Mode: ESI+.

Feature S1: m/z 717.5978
strong (>30%): 717.5994 [precursor]
medium (5-30%): 183.1741 [C12H23O+] 439.3775 [C27H51O4+] 461.3593 [C27H50NaO4+] 467.4085 [C29H55O4+] 489.3912 [C29H54NaO4+] 495.4400 [C31H59O4+] 517.4219 [C31H58NaO4+]
weak (<5%): 95.0851 [C7H11+] 97.1004 109.1009 [C8H13+] 123.1167 [C9H15+] 165.1640 211.2056 239.2366 411.3463 523.4712 [C33H63O4+] 545.4536
Which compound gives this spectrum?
Ion C43H82NaO6+, likely [M+Na]+ of C43H82O6; structure open. RT = 26.0 min

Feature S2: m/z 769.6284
strong (>30%): 769.6313 [precursor]
medium (5-30%): 467.4087 [C29H55O4+] 489.3913 519.4406 [C33H59O4+] 541.4224 [C33H58NaO4+] 547.4719 [C35H63O4+] 569.4535 [C35H62NaO4+]
weak (<5%): 95.0852 [C7H11+] 109.1009 [C8H13+] 123.1166 [C9H15+] 183.1741 [C12H23O+] 211.2053 [C14H27O+] 263.2365 [C18H31O+] 303.2291 [C18H32NaO2+] 465.3943 [C29H53O4+] 468.4124 487.3755 490.3945 520.4435 542.4255 548.4746 570.4570
What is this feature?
Ion C47H86NaO6+, likely [M+Na]+ of C47H86O6; structure open. RT = 26.1 min

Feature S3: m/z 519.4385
strong (>30%): 519.4407 [precursor]
medium (5-30%): 95.0852 [C7H11+] 109.1010 [C8H13+] 123.1167 [C9H15+] 183.1742 [C12H23O+] 263.2368 [C18H31O+]
weak (<5%): 93.0695 [C7H9+] 97.1009 [C7H13+] 107.0853 [C8H11+] 121.1011 [C9H13+] 133.1011 [C10H13+] 135.1167 [C10H15+] 137.1325 [C10H17+] 147.1168 [C11H15+] 149.1325 [C11H17+] 161.1325 [C12H17+] 163.1481 [C12H19+] 165.1637 [C12H21+] 175.1480 [C13H19+] 245.2262 [C18H29+] 257.2108 [C15H29O3+] 319.2626 [C21H35O2+]
What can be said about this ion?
Ion formula C33H59O4+; adduct and structure open. Class: Glycerolipids. RT = 26.1 min

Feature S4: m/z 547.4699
strong (>30%): 95.0851 [C7H11+] 109.1009 [C8H13+] 123.1166 [C9H15+] 547.4717 [precursor]
medium (5-30%): 93.0695 [C7H9+] 97.1008 [C7H13+] 107.0853 [C8H11+] 111.1165 [C8H15+] 119.0853 [C9H11+] 121.1010 [C9H13+] 133.1010 [C10H13+] 135.1167 [C10H15+] 137.1323 [C10H17+] 147.1167 [C11H15+] 149.1323 [C11H17+] 151.1479 [C11H19+] 161.1322 [C12H17+] 163.1479 [C12H19+] 175.1478 [C13H19+] 211.2053 [C14H27O+] 245.2262 [C18H29+] 263.2365 [C18H31O+]
What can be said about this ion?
Ion formula C35H63O4+; adduct and structure open. RT = 26.1 min

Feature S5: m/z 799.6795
strong (>30%): 257.2109 [C15H29O3+] 525.4670 [C36H61O2+] 543.4773 [C36H63O3+] 599.5038 [C39H67O4+] 600.5074 799.6807 [precursor]
medium (5-30%): 95.0853 [C7H11+] 97.1009 [C7H13+] 109.1010 [C8H13+] 121.1012 [C9H13+] 123.1168 [C9H15+] 135.1168 [C10H15+] 149.1326 [C11H17+] 183.1744 [C12H23O+] 261.2212 [C18H29O+] 317.2478 [C21H33O2+] 507.4550 [C36H59O+] 521.4570 [C33H61O4+] 526.4699 544.4807 615.4971 [C39H67O5+] 617.5148 [C39H69O5+]
What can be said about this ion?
Ion C51H91O6+, likely [M+H]+ of C51H90O6; structure open. Class: Glycerolipids. RT = 26.2 min

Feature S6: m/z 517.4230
strong (>30%): 517.4246 [precursor]
medium (5-30%): 95.0852 [C7H11+] 109.1009 [C8H13+] 121.1010 [C9H13+] 135.1167 [C10H15+] 183.1741 [C12H23O+] 261.2209 [C18H29O+]
weak (<5%): 93.0695 [C7H9+] 107.0851 [C8H11+] 119.0853 [C9H11+] 123.1166 [C9H15+] 131.0854 [C10H11+] 133.1010 [C10H13+] 147.1167 [C11H15+] 149.1324 [C11H17+] 159.1166 [C12H15+] 161.1324 [C12H17+] 165.1637 [C12H21+] 173.1321 [C13H17+] 243.2104 [C18H27+] 257.2107 [C15H29O3+] 317.2468 [C21H33O2+]
Identity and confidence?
Ion formula C33H57O4+; adduct and structure open. RT = 26.3 min

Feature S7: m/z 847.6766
strong (>30%): 847.6779 [precursor]
medium (5-30%): 545.4560 [C35H61O4+] 547.4722 [C35H63O4+] 567.4382 569.4538 597.4875 [C39H65O4+] 619.4695 [C39H64NaO4+]
weak (<5%): 95.0852 [C7H11+] 109.1010 [C8H13+] 121.1011 [C9H13+] 123.1167 [C9H15+] 211.2058 [C14H27O+] 263.2370 [C18H31O+] 301.2135 [C18H30NaO2+] 303.2297 [C18H32NaO2+] 546.4593 548.4744 568.4413 570.4572 598.4910 620.4727 621.4847
Annotation?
Ion C53H92NaO6+, likely [M+Na]+ of C53H92O6; structure open. Class: Glycerolipids. RT = 26.4 min

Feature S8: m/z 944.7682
strong (>30%): 599.5638 [C40H73NO2+•] 927.8350
medium (5-30%): 623.5473 647.5345
weak (<5%): 293.2720 311.2676 337.3093 [C22H41O2+] 597.6265 601.5313 [C43H69O+] 909.8201
Best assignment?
Ion formula C61H102NO6+; adduct and structure open. RT = 26.5 min

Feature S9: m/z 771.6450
strong (>30%): 771.6464 [precursor]
medium (5-30%): 467.4087 [C29H55O4+] 489.3911 521.4558 [C33H61O4+] 543.4377 [C33H60NaO4+] 549.4869 [C35H65O4+] 571.4692 [C35H64NaO4+]
weak (<5%): 95.0851 [C7H11+] 97.1008 [C7H13+] 109.1009 [C8H13+] 123.1166 [C9H15+] 183.1741 [C12H23O+] 211.2053 [C14H27O+] 265.2523 [C18H33O+] 468.4122 490.3940 493.4250 [C31H57O4+] 522.4592 544.4402 550.4905 572.4719 577.5192 [C37H69O4+]
What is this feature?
Ion C47H88NaO6+, likely [M+Na]+ of C47H88O6; structure open. Class: Glycerolipids. RT = 26.6 min

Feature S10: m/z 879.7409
strong (>30%): 597.4880 [C39H65O4+] 879.7437 [precursor]
medium (5-30%): 95.0853 [C7H11+] 109.1010 [C8H13+] 121.1012 [C9H13+] 123.1168 [C9H15+] 135.1169 [C10H15+] 149.1326 [C11H17+] 261.2214 [C18H29O+] 265.2525 [C18H33O+] 337.2737 [C21H37O3+] 339.2894 [C21H39O3+] 523.4512 [C36H59O2+] 525.4670 [C36H61O2+] 541.4625 [C36H61O3+] 542.4657 543.4777 [C36H63O3+] 598.4915 599.5041 [C39H67O4+] 600.5073 613.4814 [C39H65O5+] 615.4973 [C39H67O5+]
Best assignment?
Ion C57H99O6+, likely [M+H]+ of C57H98O6; structure open. RT = 27.0 min

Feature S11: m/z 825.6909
strong (>30%): 825.6927 [precursor]
medium (5-30%): 521.4557 [C33H61O4+] 543.4376 [C33H60NaO4+] 603.5339 [C39H71O4+] 625.5156 [C39H70NaO4+]
weak (<5%): 95.0851 [C7H11+] 109.1009 [C8H13+] 121.1010 135.1166 183.1742 [C12H23O+] 265.2523 [C18H33O+] 522.4595 523.4716 [C33H63O4+] 541.4240 544.4406 545.4532 547.4717 [C35H63O4+] 569.4532 [C35H62NaO4+] 575.5026 [C37H67O4+] 597.4847 [C37H66NaO4+] 604.5375 626.5200
What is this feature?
Ion C51H94NaO6+, likely [M+Na]+ of C51H94O6; structure open. RT = 27.2 min

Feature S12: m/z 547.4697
strong (>30%): 95.0851 [C7H11+] 109.1008 [C8H13+] 123.1165 [C9H15+] 263.2364 [C18H31O+] 547.4713 [precursor]
medium (5-30%): 93.0695 [C7H9+] 97.1008 [C7H13+] 107.0852 [C8H11+] 111.1165 [C8H15+] 119.0852 [C9H11+] 121.1009 [C9H13+] 133.1009 [C10H13+] 135.1166 [C10H15+] 137.1323 [C10H17+] 147.1166 [C11H15+] 149.1321 [C11H17+] 151.1479 [C11H19+] 161.1323 [C12H17+] 163.1479 [C12H19+] 175.1479 [C13H19+] 211.2053 [C14H27O+] 245.2258 [C18H29+]
Which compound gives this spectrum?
Ion formula C35H63O4+; adduct and structure open. RT = 27.3 min

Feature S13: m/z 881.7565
strong (>30%): 339.2893 [C21H39O3+] 525.4670 [C36H61O2+] 543.4775 [C36H63O3+] 599.5040 [C39H67O4+] 600.5074 881.7597 [precursor]
medium (5-30%): 93.0696 [C7H9+] 95.0853 [C7H11+] 97.1010 [C7H13+] 107.0854 [C8H11+] 109.1011 [C8H13+] 121.1012 [C9H13+] 123.1168 [C9H15+] 135.1169 [C10H15+] 149.1326 [C11H17+] 247.2420 [C18H31+] 261.2213 [C18H29O+] 265.2527 [C18H33O+] 526.4705 544.4810 615.4973 [C39H67O5+] 617.5137 [C39H69O5+]
Which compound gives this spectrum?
Ion C57H101O6+, likely [M+H]+ of C57H100O6; structure open. Class: Glycerolipids. RT = 27.4 min

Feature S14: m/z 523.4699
strong (>30%): 95.0852 [C7H11+] 109.1010 [C8H13+] 523.4719 [precursor]
medium (5-30%): 97.1009 [C7H13+] 111.1165 [C8H15+] 123.1167 [C9H15+] 137.1324 [C10H17+] 183.1742 [C12H23O+] 211.2059 [C14H27O+] 225.2213 [C15H29O+] 239.2368 [C16H31O+]
weak (<5%): 125.1324 [C9H17+] 151.1481 [C11H19+] 165.1638 [C12H21+] 193.1943 207.2106 [C15H27+] 267.2666 385.2920
Which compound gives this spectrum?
Ion formula C33H63O4+; adduct and structure open. Class: Glycerolipids. RT = 27.7 min

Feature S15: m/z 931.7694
strong (>30%): 931.7711 [precursor]
medium (5-30%): 605.5497 [C39H73O4+] 627.5317 647.4999 [C41H68NaO4+] 649.5159
weak (<5%): 95.0851 [C7H11+] 97.1010 109.1009 [C8H13+] 121.1009 123.1166 135.1166 [C10H15+] 203.1794 [C15H23+] 265.2522 [C18H33O+] 327.2290 [C20H32NaO2+] 339.2888 [C21H39O3+] 341.3047 [C21H41O3+] 606.5539 625.5181 [C41H69O4+] 626.5225 628.5366 648.5051 650.5202
What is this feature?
Ion C59H104NaO6+, likely [M+Na]+ of C59H104O6; structure open. RT = 28.2 min

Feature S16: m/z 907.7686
strong (>30%): 603.5344 [C39H71O4+] 625.5159 907.7726 [precursor]
medium (5-30%): 604.5377 626.5201
weak (<5%): 95.0852 [C7H11+] 97.1010 [C7H13+] 109.1010 [C8H13+] 121.1011 [C9H13+] 135.1167 [C10H15+] 247.2420 [C18H31+] 265.2524 [C18H33O+] 305.2451 [C18H34NaO2+]
Best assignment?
Tentative: TG 54:3 (C57H104O6, [M+Na]+). Sum composition; the individual chains are not resolved. RT = 28.2 min

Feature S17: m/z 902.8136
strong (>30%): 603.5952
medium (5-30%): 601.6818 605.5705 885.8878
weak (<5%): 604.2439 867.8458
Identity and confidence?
Ion formula C57H108NO6+; adduct and structure open. RT = 28.3 min

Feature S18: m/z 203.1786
strong (>30%): 203.1792 [precursor]
medium (5-30%): 95.0852 [C7H11+] 107.0853 [C8H11+] 109.1009 [C8H13+] 121.1010 [C9H13+] 133.1010 [C10H13+] 147.1168 [C11H15+]
weak (<5%): 91.0539 [C7H7+] 93.0695 [C7H9+] 105.0695 [C8H9+] 119.0853 [C9H11+] 123.1165 [C9H15+] 135.1167 [C10H15+] 142.1589 143.1621 161.1324 [C12H17+] 175.1480 [C13H19+]
Best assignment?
Ion formula C15H23+; adduct and structure open. RT = 28.7 min

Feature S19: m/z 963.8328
strong (>30%): 963.8335 [precursor]
medium (5-30%): 601.5184 [C39H69O4+] 623.5007 [C39H68NaO4+] 659.5965 [C43H79O4+] 661.6127 [C43H81O4+] 681.5785 683.5944
weak (<5%): 95.0852 [C7H11+] 109.1010 [C8H13+] 121.1011 [C9H13+] 123.1166 [C9H15+] 135.1166 [C10H15+] 263.2365 [C18H31O+] 265.2523 [C18H33O+] 291.2315 [C19H31O2+] 303.2296 [C18H32NaO2+] 602.5219 624.5039 660.6003 662.6162 682.5818 684.5981
Identity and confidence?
Tentative composition C61H112NaO6+. RT = 29.6 min

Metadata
Organism or sample type: Homo sapiens
Acquired on: LTQ Velos ETD
Study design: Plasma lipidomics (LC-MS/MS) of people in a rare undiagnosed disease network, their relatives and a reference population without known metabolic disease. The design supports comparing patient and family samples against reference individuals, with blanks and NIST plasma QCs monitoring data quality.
Material: blood plasma
Method: LC-MS/MS lipidomics positive mode
Clinical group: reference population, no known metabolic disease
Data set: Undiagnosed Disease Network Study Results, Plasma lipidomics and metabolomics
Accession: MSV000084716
